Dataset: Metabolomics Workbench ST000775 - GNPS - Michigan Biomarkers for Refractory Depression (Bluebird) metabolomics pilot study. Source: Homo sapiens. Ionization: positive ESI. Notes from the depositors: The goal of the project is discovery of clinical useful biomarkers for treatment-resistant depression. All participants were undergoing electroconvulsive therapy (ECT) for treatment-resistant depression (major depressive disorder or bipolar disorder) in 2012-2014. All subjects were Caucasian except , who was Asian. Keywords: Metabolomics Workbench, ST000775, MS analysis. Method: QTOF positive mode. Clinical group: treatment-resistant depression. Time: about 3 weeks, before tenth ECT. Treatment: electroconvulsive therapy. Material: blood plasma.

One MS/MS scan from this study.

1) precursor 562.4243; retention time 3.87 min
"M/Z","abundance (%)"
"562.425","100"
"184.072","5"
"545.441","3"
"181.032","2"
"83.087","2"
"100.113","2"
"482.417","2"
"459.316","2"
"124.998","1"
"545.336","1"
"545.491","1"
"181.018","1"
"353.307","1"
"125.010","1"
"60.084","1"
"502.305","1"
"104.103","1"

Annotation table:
1 (562.4243): No confident match or formula.
